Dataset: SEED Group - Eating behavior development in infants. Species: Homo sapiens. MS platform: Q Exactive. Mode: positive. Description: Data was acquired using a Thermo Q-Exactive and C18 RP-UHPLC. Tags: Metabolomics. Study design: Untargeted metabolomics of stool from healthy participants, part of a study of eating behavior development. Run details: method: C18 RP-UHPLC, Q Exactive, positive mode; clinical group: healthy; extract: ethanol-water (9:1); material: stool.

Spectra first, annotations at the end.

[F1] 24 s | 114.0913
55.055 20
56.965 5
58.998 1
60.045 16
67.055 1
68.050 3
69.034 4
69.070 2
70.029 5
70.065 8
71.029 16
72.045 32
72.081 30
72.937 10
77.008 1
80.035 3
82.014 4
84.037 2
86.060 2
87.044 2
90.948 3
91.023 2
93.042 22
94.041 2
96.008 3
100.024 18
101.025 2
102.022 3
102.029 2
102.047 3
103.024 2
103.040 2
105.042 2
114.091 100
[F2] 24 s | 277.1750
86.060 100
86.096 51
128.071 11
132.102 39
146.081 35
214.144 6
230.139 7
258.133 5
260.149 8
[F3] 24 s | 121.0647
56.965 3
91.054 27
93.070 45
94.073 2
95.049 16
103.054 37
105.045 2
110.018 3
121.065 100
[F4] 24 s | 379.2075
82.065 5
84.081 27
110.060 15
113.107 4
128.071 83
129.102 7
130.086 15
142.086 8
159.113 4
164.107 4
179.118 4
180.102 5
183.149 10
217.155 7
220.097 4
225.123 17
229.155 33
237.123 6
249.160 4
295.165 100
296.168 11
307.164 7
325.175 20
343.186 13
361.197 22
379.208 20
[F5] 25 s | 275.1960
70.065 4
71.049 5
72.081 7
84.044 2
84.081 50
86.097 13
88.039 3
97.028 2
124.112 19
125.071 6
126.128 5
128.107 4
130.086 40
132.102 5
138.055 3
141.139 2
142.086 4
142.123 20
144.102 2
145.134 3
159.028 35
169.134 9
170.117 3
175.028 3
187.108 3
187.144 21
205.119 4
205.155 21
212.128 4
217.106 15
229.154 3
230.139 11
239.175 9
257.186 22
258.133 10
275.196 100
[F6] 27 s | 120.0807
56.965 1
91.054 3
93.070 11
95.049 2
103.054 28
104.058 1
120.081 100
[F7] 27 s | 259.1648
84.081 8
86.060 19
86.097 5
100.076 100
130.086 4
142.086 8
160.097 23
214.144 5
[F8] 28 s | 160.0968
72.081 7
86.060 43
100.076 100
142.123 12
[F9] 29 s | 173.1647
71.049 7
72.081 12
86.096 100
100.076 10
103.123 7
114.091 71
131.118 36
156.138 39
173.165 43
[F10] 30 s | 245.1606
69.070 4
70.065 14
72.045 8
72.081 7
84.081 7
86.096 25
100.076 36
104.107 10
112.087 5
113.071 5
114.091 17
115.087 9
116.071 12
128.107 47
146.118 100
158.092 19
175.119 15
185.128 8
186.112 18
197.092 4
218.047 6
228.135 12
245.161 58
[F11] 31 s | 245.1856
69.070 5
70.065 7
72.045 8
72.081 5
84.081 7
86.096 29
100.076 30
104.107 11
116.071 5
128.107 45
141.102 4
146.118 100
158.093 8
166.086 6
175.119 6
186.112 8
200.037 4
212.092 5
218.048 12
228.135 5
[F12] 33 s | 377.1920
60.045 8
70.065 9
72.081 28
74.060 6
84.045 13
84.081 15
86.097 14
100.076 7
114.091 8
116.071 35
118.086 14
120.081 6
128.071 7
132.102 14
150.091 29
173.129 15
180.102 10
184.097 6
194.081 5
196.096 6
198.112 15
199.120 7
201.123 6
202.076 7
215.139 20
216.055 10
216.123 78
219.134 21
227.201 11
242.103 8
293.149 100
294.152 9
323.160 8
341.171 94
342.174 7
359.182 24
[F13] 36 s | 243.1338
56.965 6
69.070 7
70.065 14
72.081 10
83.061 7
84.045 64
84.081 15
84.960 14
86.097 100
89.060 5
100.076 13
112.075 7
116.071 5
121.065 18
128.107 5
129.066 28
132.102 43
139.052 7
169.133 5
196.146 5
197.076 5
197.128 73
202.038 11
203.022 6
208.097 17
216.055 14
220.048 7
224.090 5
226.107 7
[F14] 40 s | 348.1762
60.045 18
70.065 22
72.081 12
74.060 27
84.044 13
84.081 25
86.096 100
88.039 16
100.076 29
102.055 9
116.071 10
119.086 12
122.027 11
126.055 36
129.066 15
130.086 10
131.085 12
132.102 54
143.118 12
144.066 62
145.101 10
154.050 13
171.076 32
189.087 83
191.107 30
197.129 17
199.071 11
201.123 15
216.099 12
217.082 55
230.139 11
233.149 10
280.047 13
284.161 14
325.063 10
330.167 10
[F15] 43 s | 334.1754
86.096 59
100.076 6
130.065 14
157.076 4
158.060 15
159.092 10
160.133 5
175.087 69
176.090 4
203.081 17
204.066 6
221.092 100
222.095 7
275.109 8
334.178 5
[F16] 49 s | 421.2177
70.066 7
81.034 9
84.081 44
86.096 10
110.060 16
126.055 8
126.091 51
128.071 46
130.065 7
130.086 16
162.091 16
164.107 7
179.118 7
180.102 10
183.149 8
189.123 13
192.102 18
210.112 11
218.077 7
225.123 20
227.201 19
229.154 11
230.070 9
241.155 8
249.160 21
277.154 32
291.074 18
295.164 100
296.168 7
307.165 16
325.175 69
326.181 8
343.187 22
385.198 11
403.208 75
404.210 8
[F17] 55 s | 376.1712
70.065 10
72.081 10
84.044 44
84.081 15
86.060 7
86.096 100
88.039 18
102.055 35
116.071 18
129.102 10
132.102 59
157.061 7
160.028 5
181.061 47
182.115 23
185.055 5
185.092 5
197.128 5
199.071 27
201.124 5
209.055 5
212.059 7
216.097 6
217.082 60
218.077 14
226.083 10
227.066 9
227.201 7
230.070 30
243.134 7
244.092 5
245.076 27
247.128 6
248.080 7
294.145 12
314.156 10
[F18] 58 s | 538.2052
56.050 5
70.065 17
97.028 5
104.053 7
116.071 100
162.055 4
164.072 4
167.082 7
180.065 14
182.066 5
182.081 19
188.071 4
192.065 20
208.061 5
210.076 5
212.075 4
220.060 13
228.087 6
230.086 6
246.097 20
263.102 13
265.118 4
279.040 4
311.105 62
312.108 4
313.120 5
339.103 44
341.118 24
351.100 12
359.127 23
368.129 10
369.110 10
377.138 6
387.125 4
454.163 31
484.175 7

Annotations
F1 (114.0913): Composition C6H12NO+; not identified further.
F2 (277.1750): Composition C12H25N2O5+; not identified further.
F3 (121.0647): Composition C8H9O+; not identified further.
F4 (379.2075): Likely formula C16H30N2O8 ([M+H]+, ion C16H31N2O8+).
F5 (275.1960): Likely formula C13H26N2O4 ([M+H]+, ion C13H27N2O4+).
F6 (120.0807): Peaks explained: 103.054 C8H7+, 93.070 C7H9+, 91.054 C7H7+. Composition C8H10N+; not identified further.
F7 (259.1648): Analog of H-Leu-Ile-OH (CCC(C)C(NC(=O)C(N)CC(C)C)C(=O)O); mass difference +13.9793, +O -H2. That gives C12H22N2O4 ([M+H]+). The link is tentative.
F8 (160.0968): Likely formula C7H13NO3 ([M+H]+, ion C7H14NO3+).
F9 (173.1647): Likely formula C9H20N2O ([M+H]+, ion C9H21N2O+). Class: Carboximidic acids and derivatives.
Possible structures for C9H20N2O [M+H]+ (probability): N-(5-aminopentyl)butanamide, CCCC(=O)NCCCCCN (in silico) (10%); N-(5-aminopentyl)-2-methylpropanamide, CC(C)C(=O)NCCCCCN (9%); not listed (81%)
F10 (245.1606): Likely formula C10H20N4O3 ([M+H]+, ion C10H21N4O3+).
Possible structures for C10H20N4O3 [M+H]+ (probability): C4:0 N-Acyl Arginine, CCCC(=O)NC(CCCNC(=N)N)C(=O)O (in silico) (13%); not listed (87%)
F11 (245.1856): Composition C12H25N2O3+; not identified further.
F12 (377.1920): Likely formula C16H28N2O8 ([M+H]+, ion C16H29N2O8+).
Possible structures for C16H28N2O8 [M+H]+ (probability): CC(C)C(NCC(=O)C(O)C(O)C(O)CO)C(=O)N1CCCC1C(=O)O (in silico) (9%); CC(C)C(NCC1(O)OC(CO)C(O)C1O)C(=O)N1CCCC1C(=O)O (in silico) (5%); not listed (86%)
F13 (243.1338): Peaks explained: 197.128 C10H17N2O2+, 86.097 C5H12N+. Composition C11H19N2O4+; not identified further.
F14 (348.1762): Likely formula C14H25N3O7 ([M+H]+, ion C14H26N3O7+).
Possible structures for C14H25N3O7 [M+H]+ (probability): Asp-Thr-Leu, CC(C)CC(NC(=O)C(NC(=O)C(N)CC(=O)O)C(C)O)C(=O)O (10%); Asp-Thr-Ile, CCC(C)C(NC(=O)C(NC(=O)C(N)CC(=O)O)C(C)O)C(=O)O (8%); not listed (82%)
F15 (334.1754): Likely formula C17H23N3O4 ([M+H]+, ion C17H24N3O4+).
Possible structures for C17H23N3O4 [M+H]+ (probability): CC(C)CC(N)C(=O)NC(CC1C(=O)Nc2ccccc21)C(=O)O (in silico) (11%); not listed (89%)
F16 (421.2177): Peaks explained: 403.208 C18H31N2O8+, 325.175 C16H25N2O5+, 295.164 C15H23N2O4+, 128.071 C6H10NO2+, 126.091 C7H12NO+, 84.081 C5H10N+. Likely formula C18H32N2O9 ([M+H]+, ion C18H33N2O9+).
F17 (376.1712): Fragment formulas: 217.082 C8H13N2O5+, 132.102 C6H14NO2+, 86.096 C5H12N+. Likely formula C15H25N3O8 ([M+H]+, ion C15H26N3O8+). Class: Polypeptides.
Possible structures for C15H25N3O8 [M+H]+ (probability): Asp-Glu-Leu, CC(C)CC(NC(=O)C(CCC(=O)O)NC(=O)C(N)CC(=O)O)C(=O)O (10%); Asp-Glu-Ile, CCC(C)C(NC(=O)C(CCC(=O)O)NC(=O)C(N)CC(=O)O)C(=O)O (7%); Glu-Asp-Ile, CCC(C)C(NC(=O)C(CC(=O)O)NC(=O)C(N)CCC(=O)O)C(=O)O (4%); not listed (79%)
F18 (538.2052): Likely formula C21H35N3O11S ([M+H]+, ion C21H36N3O11S+).
Possible structures for C21H35N3O11S [M+H]+ (probability): CSCCC(NC(=O)C(CCC(=O)O)NCC(=O)C(O)C(O)C(O)CO)C(=O)N1CCCC1C(=O)O (in silico) (21%); not listed (79%)
